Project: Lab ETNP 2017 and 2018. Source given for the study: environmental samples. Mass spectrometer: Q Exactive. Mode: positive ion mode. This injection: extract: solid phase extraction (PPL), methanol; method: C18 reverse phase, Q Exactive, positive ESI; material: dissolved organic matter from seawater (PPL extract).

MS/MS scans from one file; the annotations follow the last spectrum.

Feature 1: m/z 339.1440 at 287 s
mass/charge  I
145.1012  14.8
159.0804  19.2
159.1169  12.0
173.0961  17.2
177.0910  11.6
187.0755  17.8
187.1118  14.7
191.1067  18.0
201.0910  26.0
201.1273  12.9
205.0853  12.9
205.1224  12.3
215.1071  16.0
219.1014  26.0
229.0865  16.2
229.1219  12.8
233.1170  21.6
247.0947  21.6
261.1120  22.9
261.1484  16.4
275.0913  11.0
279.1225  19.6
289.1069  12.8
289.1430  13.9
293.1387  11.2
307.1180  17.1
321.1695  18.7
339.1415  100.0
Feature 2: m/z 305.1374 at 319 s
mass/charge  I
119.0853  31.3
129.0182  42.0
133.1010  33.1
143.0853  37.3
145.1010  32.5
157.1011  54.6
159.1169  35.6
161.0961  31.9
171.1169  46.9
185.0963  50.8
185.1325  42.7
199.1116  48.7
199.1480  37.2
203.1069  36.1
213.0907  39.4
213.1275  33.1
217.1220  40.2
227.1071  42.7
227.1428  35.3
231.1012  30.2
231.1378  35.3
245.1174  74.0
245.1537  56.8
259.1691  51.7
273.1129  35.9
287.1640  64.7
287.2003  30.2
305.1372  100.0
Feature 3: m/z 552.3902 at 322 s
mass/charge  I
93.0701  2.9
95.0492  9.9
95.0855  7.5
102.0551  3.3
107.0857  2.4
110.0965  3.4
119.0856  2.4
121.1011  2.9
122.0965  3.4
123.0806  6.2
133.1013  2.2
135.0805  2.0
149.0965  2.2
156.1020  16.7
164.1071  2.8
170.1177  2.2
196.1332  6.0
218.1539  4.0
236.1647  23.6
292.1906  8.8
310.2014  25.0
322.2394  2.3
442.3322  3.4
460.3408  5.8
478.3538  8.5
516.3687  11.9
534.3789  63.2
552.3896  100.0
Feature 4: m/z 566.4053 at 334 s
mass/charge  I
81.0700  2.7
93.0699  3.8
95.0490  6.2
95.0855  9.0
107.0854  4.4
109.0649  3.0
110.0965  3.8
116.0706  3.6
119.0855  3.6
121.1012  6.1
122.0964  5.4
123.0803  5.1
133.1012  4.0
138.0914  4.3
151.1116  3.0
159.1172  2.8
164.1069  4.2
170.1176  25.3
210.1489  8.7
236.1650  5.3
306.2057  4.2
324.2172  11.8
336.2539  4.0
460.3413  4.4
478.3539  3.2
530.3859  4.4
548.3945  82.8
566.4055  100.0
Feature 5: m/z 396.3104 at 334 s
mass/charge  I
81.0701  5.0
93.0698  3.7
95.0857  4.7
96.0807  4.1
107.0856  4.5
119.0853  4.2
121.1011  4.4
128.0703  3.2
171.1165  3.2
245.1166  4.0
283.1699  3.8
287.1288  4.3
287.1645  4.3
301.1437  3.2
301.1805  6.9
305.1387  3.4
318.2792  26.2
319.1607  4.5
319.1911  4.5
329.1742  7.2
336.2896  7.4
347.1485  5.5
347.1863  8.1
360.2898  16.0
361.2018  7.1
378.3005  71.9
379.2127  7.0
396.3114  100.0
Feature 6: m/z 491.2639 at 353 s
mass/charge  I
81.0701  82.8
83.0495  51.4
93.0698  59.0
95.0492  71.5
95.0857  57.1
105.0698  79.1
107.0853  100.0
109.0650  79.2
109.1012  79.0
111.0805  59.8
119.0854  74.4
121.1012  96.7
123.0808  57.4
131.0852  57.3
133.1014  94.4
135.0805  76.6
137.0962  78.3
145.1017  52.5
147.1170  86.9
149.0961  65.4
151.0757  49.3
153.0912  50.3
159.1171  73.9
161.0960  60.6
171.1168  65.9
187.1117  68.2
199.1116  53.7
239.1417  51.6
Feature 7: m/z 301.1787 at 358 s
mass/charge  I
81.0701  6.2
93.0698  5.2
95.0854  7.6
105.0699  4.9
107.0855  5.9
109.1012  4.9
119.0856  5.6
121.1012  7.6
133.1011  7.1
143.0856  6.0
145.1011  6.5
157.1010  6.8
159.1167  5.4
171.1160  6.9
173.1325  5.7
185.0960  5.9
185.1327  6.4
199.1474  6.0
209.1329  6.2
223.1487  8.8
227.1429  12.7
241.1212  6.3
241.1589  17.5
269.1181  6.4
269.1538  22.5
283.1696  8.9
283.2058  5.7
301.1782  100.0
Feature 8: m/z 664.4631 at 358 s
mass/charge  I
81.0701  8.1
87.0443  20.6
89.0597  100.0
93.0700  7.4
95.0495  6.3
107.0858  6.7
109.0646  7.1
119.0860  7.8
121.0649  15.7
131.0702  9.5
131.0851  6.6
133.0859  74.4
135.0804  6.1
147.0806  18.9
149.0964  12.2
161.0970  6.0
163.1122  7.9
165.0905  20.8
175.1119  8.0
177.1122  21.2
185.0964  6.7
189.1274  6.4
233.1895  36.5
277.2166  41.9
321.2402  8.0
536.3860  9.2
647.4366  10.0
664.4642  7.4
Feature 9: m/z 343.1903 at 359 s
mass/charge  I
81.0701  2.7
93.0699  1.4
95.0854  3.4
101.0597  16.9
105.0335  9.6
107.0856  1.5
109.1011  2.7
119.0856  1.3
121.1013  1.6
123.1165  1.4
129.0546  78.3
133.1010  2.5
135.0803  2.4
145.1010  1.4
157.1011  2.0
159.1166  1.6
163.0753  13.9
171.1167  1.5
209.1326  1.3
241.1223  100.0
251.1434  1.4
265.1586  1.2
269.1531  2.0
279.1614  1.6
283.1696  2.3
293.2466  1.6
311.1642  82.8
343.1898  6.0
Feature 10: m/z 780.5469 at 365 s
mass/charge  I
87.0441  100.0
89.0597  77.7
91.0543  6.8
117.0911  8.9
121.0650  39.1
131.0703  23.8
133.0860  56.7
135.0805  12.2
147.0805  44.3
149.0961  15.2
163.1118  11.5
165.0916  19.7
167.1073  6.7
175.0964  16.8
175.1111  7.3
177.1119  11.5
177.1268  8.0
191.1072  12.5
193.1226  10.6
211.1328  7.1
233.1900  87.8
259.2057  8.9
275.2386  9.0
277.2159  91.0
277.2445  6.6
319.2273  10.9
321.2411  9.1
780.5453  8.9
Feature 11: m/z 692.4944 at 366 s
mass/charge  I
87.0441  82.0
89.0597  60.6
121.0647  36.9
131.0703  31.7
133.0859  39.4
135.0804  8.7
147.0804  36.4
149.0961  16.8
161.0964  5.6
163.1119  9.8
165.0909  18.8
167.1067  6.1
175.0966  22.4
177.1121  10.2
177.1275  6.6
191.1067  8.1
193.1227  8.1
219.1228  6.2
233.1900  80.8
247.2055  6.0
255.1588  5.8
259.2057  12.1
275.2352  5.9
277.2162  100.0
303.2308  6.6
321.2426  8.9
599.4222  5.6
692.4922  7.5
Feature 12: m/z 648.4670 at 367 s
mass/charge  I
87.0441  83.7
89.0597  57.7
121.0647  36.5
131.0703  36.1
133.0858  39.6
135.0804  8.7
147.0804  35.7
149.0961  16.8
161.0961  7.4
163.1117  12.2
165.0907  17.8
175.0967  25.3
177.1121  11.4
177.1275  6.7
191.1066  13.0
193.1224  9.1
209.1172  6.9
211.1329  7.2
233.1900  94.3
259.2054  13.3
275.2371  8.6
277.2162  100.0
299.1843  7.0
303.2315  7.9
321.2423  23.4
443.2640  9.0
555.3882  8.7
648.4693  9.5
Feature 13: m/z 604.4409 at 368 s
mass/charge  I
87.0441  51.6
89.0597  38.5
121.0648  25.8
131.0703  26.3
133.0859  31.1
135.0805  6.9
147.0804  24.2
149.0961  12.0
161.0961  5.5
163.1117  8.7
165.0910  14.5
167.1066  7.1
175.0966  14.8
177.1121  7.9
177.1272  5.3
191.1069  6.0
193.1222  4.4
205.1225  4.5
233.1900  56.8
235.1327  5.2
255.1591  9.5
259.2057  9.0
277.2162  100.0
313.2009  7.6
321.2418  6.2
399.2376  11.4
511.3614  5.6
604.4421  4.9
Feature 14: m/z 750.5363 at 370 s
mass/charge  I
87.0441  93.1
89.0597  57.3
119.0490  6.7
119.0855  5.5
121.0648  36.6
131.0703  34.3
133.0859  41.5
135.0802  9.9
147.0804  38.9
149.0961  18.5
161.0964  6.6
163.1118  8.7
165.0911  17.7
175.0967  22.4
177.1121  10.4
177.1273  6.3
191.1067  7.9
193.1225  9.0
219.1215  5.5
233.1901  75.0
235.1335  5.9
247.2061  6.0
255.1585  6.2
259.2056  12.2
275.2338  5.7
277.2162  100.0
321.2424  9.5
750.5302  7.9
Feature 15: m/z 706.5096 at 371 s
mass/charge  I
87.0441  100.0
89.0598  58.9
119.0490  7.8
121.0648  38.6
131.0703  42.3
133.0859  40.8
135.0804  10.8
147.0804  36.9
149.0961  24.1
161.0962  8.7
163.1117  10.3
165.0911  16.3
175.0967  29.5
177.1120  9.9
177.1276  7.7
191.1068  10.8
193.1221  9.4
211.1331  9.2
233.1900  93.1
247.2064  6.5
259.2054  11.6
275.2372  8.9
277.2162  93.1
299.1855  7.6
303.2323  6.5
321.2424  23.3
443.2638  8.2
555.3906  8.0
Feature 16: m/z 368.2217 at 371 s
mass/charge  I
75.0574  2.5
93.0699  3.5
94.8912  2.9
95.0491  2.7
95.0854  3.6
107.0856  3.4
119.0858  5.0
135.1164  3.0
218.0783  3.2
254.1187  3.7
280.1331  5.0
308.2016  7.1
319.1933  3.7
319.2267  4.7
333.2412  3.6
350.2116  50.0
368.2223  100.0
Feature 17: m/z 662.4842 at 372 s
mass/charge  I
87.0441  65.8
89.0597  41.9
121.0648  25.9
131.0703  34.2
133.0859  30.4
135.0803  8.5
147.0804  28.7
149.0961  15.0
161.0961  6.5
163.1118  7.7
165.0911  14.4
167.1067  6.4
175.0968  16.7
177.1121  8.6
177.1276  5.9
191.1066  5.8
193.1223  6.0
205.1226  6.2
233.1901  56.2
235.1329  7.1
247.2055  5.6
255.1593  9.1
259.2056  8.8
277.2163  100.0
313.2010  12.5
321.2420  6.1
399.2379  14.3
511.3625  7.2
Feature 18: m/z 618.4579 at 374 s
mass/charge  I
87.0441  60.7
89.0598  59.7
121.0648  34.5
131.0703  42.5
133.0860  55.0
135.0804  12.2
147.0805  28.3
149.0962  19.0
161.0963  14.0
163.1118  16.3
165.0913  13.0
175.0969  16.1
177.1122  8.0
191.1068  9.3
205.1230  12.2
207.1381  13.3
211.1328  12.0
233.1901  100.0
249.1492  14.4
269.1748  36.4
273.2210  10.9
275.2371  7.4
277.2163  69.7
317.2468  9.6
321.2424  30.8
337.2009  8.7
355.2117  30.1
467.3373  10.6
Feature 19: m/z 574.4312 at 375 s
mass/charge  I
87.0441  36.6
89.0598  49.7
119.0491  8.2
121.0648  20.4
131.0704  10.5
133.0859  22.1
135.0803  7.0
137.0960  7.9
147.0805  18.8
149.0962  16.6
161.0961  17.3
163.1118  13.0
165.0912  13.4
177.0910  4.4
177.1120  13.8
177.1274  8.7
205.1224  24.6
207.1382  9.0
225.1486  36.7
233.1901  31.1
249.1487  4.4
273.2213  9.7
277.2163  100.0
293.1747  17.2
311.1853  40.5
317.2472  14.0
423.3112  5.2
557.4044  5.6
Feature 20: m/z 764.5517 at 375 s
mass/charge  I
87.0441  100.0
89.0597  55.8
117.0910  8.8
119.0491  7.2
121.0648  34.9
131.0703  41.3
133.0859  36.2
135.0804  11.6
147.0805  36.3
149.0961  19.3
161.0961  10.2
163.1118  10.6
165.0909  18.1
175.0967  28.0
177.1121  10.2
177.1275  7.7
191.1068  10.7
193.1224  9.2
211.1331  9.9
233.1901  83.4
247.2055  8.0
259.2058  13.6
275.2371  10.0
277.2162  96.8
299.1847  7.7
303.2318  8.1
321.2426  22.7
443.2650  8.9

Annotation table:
1 (339.1440): No confident match or formula.
2 (305.1374): The ion is C17H21O5+.
Peak assignments: 119.0853 C9H11+; 129.0182 C5H5O4+; 133.1010 C10H13+; 143.0853 C11H11+; 145.1010 C11H13+; 157.1011 C12H13+; 159.1169 C12H15+; 161.0961 C11H13O+; 171.1169 C13H15+; 185.0963 C13H13O+; 185.1325 C14H17+; 199.1116 C14H15O+; 199.1480 C15H19+; 203.1069 C13H15O2+; 213.0907 C14H13O2+ (loss of C3H8O3); 213.1275 C15H17O+ (loss of C2H4O4); 217.1220 C14H17O2+ (loss of C3H4O3); 227.1071 C15H15O2+ (loss of C2H6O3); 227.1428 C16H19O+ (loss of CH2O4); 231.1012 C14H15O3+ (loss of C3H6O2); 231.1378 C15H19O2+ (loss of C2H2O3); 245.1174 C15H17O3+ (loss of C2H4O2); 273.1129 C16H17O4+ (loss of CH4O); 305.1372 precursor
3 (552.3902): The ion is C31H54NO7+.
Peak assignments: 93.0701 C7H9+; 95.0492 C6H7O+; 95.0855 C7H11+; 102.0551 C4H8NO2+; 110.0965 C7H12N+; 121.1011 C9H13+; 122.0965 C8H12N+; 123.0806 C8H11O+; 156.1020 C8H14NO2+; 164.1071 C10H14NO+; 196.1332 C11H18NO2+; 218.1539 C14H20NO+; 236.1647 C14H22NO2+; 292.1906 C17H26NO3+; 310.2014 C17H28NO4+; 442.3322 C28H44NO3+; 460.3408 C28H46NO4+ (loss of C3H8O3); 478.3538 C28H48NO5+ (loss of C3H6O2); 516.3687 C31H50NO5+ (loss of 2 H2O); 534.3789 C31H52NO6+ (loss of H2O); 552.3896 precursor
4 (566.4053): Tentative composition C32H56NO7+.
Peak assignments: 93.0699 C7H9+; 95.0490 C6H7O+; 95.0855 C7H11+; 107.0854 C8H11+; 110.0965 C7H12N+; 116.0706 C5H10NO2+; 119.0855 C9H11+; 121.1012 C9H13+; 122.0964 C8H12N+; 123.0803 C8H11O+; 133.1012 C10H13+; 138.0914 C8H12NO+; 164.1069 C10H14NO+; 170.1176 C9H16NO2+; 210.1489 C12H20NO2+; 236.1650 C14H22NO2+; 306.2057 C18H28NO3+; 324.2172 C18H30NO4+; 336.2539 C20H34NO3+; 460.3413 C28H46NO4+; 530.3859 C32H52NO5+ (loss of 2 H2O); 548.3945 C32H54NO6+ (loss of H2O); 566.4055 precursor
5 (396.3104): The ion is C23H42NO4+.
Peak assignments: 81.0701 C6H9+; 93.0698 C7H9+; 95.0857 C7H11+; 96.0807 C6H10N+; 107.0856 C8H11+; 119.0853 C9H11+; 121.1011 C9H13+; 128.0703 C6H10NO2+; 171.1165 C13H15+; 318.2792 C21H36NO+ (loss of C2H6O3); 336.2896 C21H38NO2+ (loss of C2H4O2); 360.2898 C23H38NO2+ (loss of 2 H2O); 378.3005 C23H40NO3+ (loss of H2O); 396.3114 precursor
6 (491.2639): C27H39O8+ fits the precursor and fragments; [M+H]+ of C27H38O8. Structure not assigned.
Peak assignments: 81.0701 C6H9+; 83.0495 C5H7O+; 93.0698 C7H9+; 95.0492 C6H7O+; 95.0857 C7H11+; 105.0698 C8H9+; 107.0853 C8H11+; 109.0650 C7H9O+; 109.1012 C8H13+; 111.0805 C7H11O+; 119.0854 C9H11+; 121.1012 C9H13+; 123.0808 C8H11O+; 131.0852 C10H11+; 133.1014 C10H13+; 135.0805 C9H11O+; 137.0962 C9H13O+; 145.1017 C11H13+; 147.1170 C11H15+; 149.0961 C10H13O+; 151.0757 C9H11O2+; 153.0912 C9H13O2+; 159.1171 C12H15+; 161.0960 C11H13O+; 171.1168 C13H15+; 187.1117 C13H15O+; 199.1116 C14H15O+
7 (301.1787): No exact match. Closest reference: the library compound, CC1=C2CCC(C)C3(COC(c4ccoc4)C3=O)C2CC(=O)C1 ([M+H]+ 315.1591), shifted by -13.9793 (+H2 -O). That gives C19H24O3 ([M+H]+). The formula is firmer than the structure.
Peak assignments: 81.0701 C6H9+; 93.0698 C7H9+; 95.0854 C7H11+; 105.0699 C8H9+; 107.0855 C8H11+; 109.1012 C8H13+; 119.0856 C9H11+; 121.1012 C9H13+; 133.1011 C10H13+; 143.0856 C11H11+; 145.1011 C11H13+; 157.1010 C12H13+; 159.1167 C12H15+; 171.1160 C13H15+; 173.1325 C13H17+; 185.0960 C13H13O+; 185.1327 C14H17+; 199.1474 C15H19+; 209.1329 C16H17+ (loss of C3H8O3); 223.1487 C17H19+ (loss of C2H6O3); 227.1429 C16H19O+ (loss of C3H6O2); 241.1589 C17H21O+ (loss of C2H4O2); 269.1538 C18H21O2+ (loss of CH4O); 283.1696 C19H23O2+ (loss of H2O); 301.1782 precursor
8 (664.4631): C34H66NO11+; most likely C34H62O11 as [M+NH4]+. No structure assigned.
Candidates for C34H62O11 [M+NH4]+, with the chance of each: Oxtoxynol-10, CC(C)(C)CC(C)(C)c1ccc(OCCOCCOCCOCCOCCOCCOCCOCCOCCOCCO)cc1: 0.48; CCCCCCCCc1ccc(OCCOCCOCCOCCOCCOCCOCCOCCOCCOCCO)cc1: 0.10; other: 0.42
Peak assignments: 81.0701 C6H9+; 87.0443 C4H7O2+; 89.0597 C4H9O2+; 93.0700 C7H9+; 95.0495 C6H7O+; 107.0858 C8H11+; 109.0646 C7H9O+; 119.0860 C9H11+; 121.0649 C8H9O+; 131.0702 C6H11O3+; 131.0851 C10H11+; 133.0859 C6H13O3+; 135.0804 C9H11O+; 147.0806 C10H11O+; 149.0964 C10H13O+; 161.0970 C11H13O+; 163.1122 C11H15O+; 165.0905 C10H13O2+; 175.1119 C12H15O+; 177.1122 C8H17O4+; 185.0964 C13H13O+; 189.1274 C13H17O+; 233.1895 C16H25O+; 277.2166 C18H29O2+; 647.4366 C34H63O11+ (loss of NH3); 664.4642 precursor
9 (343.1903): The ion is C21H27O4+.
Peak assignments: 101.0597 C5H9O2+; 105.0335 C7H5O+; 129.0546 C6H9O3+; 163.0753 C10H11O2+; 241.1223 C16H17O2+; 311.1642 C20H23O3+ (loss of CH4O); 343.1898 precursor
10 (780.5469): C40H78NO13+; most likely C40H74O13 as [M+NH4]+. No structure assigned.
Peak assignments: 87.0441 C4H7O2+; 89.0597 C4H9O2+; 91.0543 C7H7+; 117.0911 C6H13O2+; 121.0650 C8H9O+; 131.0703 C6H11O3+; 133.0860 C6H13O3+; 135.0805 C9H11O+; 147.0805 C10H11O+; 149.0961 C10H13O+; 163.1118 C11H15O+; 165.0916 C10H13O2+; 167.1073 C10H15O2+; 175.0964 C8H15O4+; 175.1111 C12H15O+; 177.1119 C8H17O4+; 177.1268 C12H17O+; 191.1072 C12H15O2+; 193.1226 C12H17O2+; 211.1328 C12H19O3+; 233.1900 C16H25O+; 259.2057 C18H27O+; 277.2159 C18H29O2+; 319.2273 C20H31O3+; 321.2411 C20H33O3+; 780.5453 precursor
11 (692.4944): C36H70NO11+; most likely C36H66O11 as [M+NH4]+. No structure assigned.
Candidates for C36H66O11 [M+NH4]+, with the chance of each: CCCCCCCCCc1ccc(OCCOCCOCCOCCOCCOCCOCCOCCOCCOCCOC)cc1: 0.10; other: 0.90
Peak assignments: 87.0441 C4H7O2+; 89.0597 C4H9O2+; 121.0647 C8H9O+; 131.0703 C6H11O3+; 133.0859 C6H13O3+; 135.0804 C9H11O+; 147.0804 C10H11O+; 149.0961 C10H13O+; 161.0964 C11H13O+; 163.1119 C11H15O+; 165.0909 C10H13O2+; 167.1067 C10H15O2+; 175.0966 C8H15O4+; 177.1121 C8H17O4+; 177.1275 C12H17O+; 191.1067 C12H15O2+; 193.1227 C12H17O2+; 219.1228 C10H19O5+; 233.1900 C16H25O+; 247.2055 C17H27O+; 255.1588 C14H23O4+; 259.2057 C18H27O+; 277.2162 C18H29O2+; 303.2308 C20H31O2+; 321.2426 C20H33O3+; 692.4922 precursor
12 (648.4670): C34H66NO10+; most likely C34H62O10 as [M+NH4]+. No structure assigned.
Peak assignments: 87.0441 C4H7O2+; 121.0647 C8H9O+; 131.0703 C6H11O3+; 135.0804 C9H11O+; 147.0804 C10H11O+; 149.0961 C10H13O+; 161.0961 C11H13O+; 163.1117 C11H15O+; 165.0907 C10H13O2+; 175.0967 C8H15O4+; 177.1275 C12H17O+; 191.1066 C12H15O2+; 193.1224 C12H17O2+; 209.1172 C12H17O3+; 211.1329 C12H19O3+; 233.1900 C16H25O+; 259.2054 C18H27O+; 275.2371 C19H31O+; 277.2162 C18H29O2+; 299.1843 C16H27O5+; 303.2315 C20H31O2+; 321.2423 C20H33O3+; 555.3882 C31H55O8+ (loss of C3H11NO2); 648.4693 precursor
13 (604.4409): C32H62NO9+; most likely C32H58O9 as [M+NH4]+. No structure assigned.
Peak assignments: 87.0441 C4H7O2+; 121.0648 C8H9O+; 131.0703 C6H11O3+; 135.0805 C9H11O+; 147.0804 C10H11O+; 149.0961 C10H13O+; 161.0961 C11H13O+; 163.1117 C11H15O+; 165.0910 C10H13O2+; 167.1066 C10H15O2+; 175.0966 C8H15O4+; 177.1272 C12H17O+; 191.1069 C12H15O2+; 193.1222 C12H17O2+; 205.1225 C13H17O2+; 233.1900 C16H25O+; 235.1327 C14H19O3+; 255.1591 C14H23O4+; 259.2057 C18H27O+; 277.2162 C18H29O2+; 313.2009 C17H29O5+; 321.2418 C20H33O3+; 511.3614 C29H51O7+ (loss of C3H11NO2); 604.4421 precursor
14 (750.5363): C39H76NO12+; most likely C39H72O12 as [M+NH4]+. No structure assigned.
Peak assignments: 87.0441 C4H7O2+; 89.0597 C4H9O2+; 119.0490 C8H7O+; 119.0855 C9H11+; 121.0648 C8H9O+; 131.0703 C6H11O3+; 133.0859 C6H13O3+; 135.0802 C9H11O+; 147.0804 C10H11O+; 149.0961 C10H13O+; 161.0964 C11H13O+; 163.1118 C11H15O+; 165.0911 C10H13O2+; 175.0967 C8H15O4+; 177.1121 C8H17O4+; 177.1273 C12H17O+; 191.1067 C12H15O2+; 193.1225 C12H17O2+; 233.1901 C16H25O+; 235.1335 C14H19O3+; 247.2061 C17H27O+; 255.1585 C14H23O4+; 259.2056 C18H27O+; 277.2162 C18H29O2+; 321.2424 C20H33O3+; 750.5302 precursor
15 (706.5096): C37H72NO11+; most likely C37H68O11 as [M+NH4]+. No structure assigned.
Peak assignments: 87.0441 C4H7O2+; 119.0490 C8H7O+; 121.0648 C8H9O+; 131.0703 C6H11O3+; 135.0804 C9H11O+; 147.0804 C10H11O+; 149.0961 C10H13O+; 161.0962 C11H13O+; 163.1117 C11H15O+; 165.0911 C10H13O2+; 175.0967 C8H15O4+; 177.1276 C12H17O+; 191.1068 C12H15O2+; 193.1221 C12H17O2+; 211.1331 C12H19O3+; 233.1900 C16H25O+; 247.2064 C17H27O+; 259.2054 C18H27O+; 275.2372 C19H31O+; 277.2162 C18H29O2+; 299.1855 C16H27O5+; 303.2323 C20H31O2+; 321.2424 C20H33O3+
16 (368.2217): The ion is C23H30NO3+.
Peak assignments: 93.0699 C7H9+; 95.0491 C6H7O+; 95.0854 C7H11+; 107.0856 C8H11+; 119.0858 C9H11+; 135.1164 C10H15+; 254.1187 C16H16NO2+; 280.1331 C18H18NO2+ (loss of C5H12O); 308.2016 C21H26NO+ (loss of C2H4O2); 350.2116 C23H28NO2+ (loss of H2O); 368.2223 precursor
17 (662.4842): C35H68NO10+; most likely C35H64O10 as [M+NH4]+. No structure assigned.
Peak assignments: 87.0441 C4H7O2+; 121.0648 C8H9O+; 131.0703 C6H11O3+; 135.0803 C9H11O+; 147.0804 C10H11O+; 149.0961 C10H13O+; 161.0961 C11H13O+; 163.1118 C11H15O+; 165.0911 C10H13O2+; 167.1067 C10H15O2+; 175.0968 C8H15O4+; 177.1276 C12H17O+; 191.1066 C12H15O2+; 193.1223 C12H17O2+; 205.1226 C13H17O2+; 233.1901 C16H25O+; 235.1329 C14H19O3+; 247.2055 C17H27O+; 255.1593 C14H23O4+; 259.2056 C18H27O+; 277.2163 C18H29O2+; 313.2010 C17H29O5+; 321.2420 C20H33O3+
18 (618.4579): C33H64NO9+; most likely C33H60O9 as [M+NH4]+. No structure assigned.
Peak assignments: 87.0441 C4H7O2+; 121.0648 C8H9O+; 131.0703 C6H11O3+; 135.0804 C9H11O+; 147.0805 C10H11O+; 149.0962 C10H13O+; 161.0963 C11H13O+; 163.1118 C11H15O+; 165.0913 C10H13O2+; 175.0969 C8H15O4+; 191.1068 C12H15O2+; 205.1230 C13H17O2+; 207.1381 C13H19O2+; 211.1328 C12H19O3+; 233.1901 C16H25O+; 249.1492 C15H21O3+; 269.1748 C15H25O4+; 273.2210 C19H29O+; 275.2371 C19H31O+; 277.2163 C18H29O2+; 317.2468 C21H33O2+; 321.2424 C20H33O3+; 337.2009 C19H29O5+
19 (574.4312): C31H60NO8+; most likely C31H56O8 as [M+NH4]+. No structure assigned.
Peak assignments: 87.0441 C4H7O2+; 119.0491 C8H7O+; 121.0648 C8H9O+; 131.0704 C6H11O3+; 135.0803 C9H11O+; 137.0960 C9H13O+; 147.0805 C10H11O+; 149.0962 C10H13O+; 161.0961 C11H13O+; 163.1118 C11H15O+; 165.0912 C10H13O2+; 177.0910 C11H13O2+; 177.1274 C12H17O+; 205.1224 C13H17O2+; 207.1382 C13H19O2+; 225.1486 C13H21O3+; 233.1901 C16H25O+; 249.1487 C15H21O3+; 273.2213 C19H29O+; 277.2163 C18H29O2+; 293.1747 C17H25O4+; 311.1853 C17H27O5+; 557.4044 C31H57O8+ (loss of NH3)
20 (764.5517): C40H78NO12+; most likely C40H74O12 as [M+NH4]+. No structure assigned.
Peak assignments: 87.0441 C4H7O2+; 89.0597 C4H9O2+; 117.0910 C6H13O2+; 119.0491 C8H7O+; 121.0648 C8H9O+; 131.0703 C6H11O3+; 133.0859 C6H13O3+; 135.0804 C9H11O+; 147.0805 C10H11O+; 149.0961 C10H13O+; 161.0961 C11H13O+; 163.1118 C11H15O+; 165.0909 C10H13O2+; 175.0967 C8H15O4+; 177.1121 C8H17O4+; 177.1275 C12H17O+; 191.1068 C12H15O2+; 193.1224 C12H17O2+; 211.1331 C12H19O3+; 233.1901 C16H25O+; 247.2055 C17H27O+; 259.2058 C18H27O+; 275.2371 C19H31O+; 277.2162 C18H29O2+; 299.1847 C16H27O5+; 303.2318 C20H31O2+; 321.2426 C20H33O3+
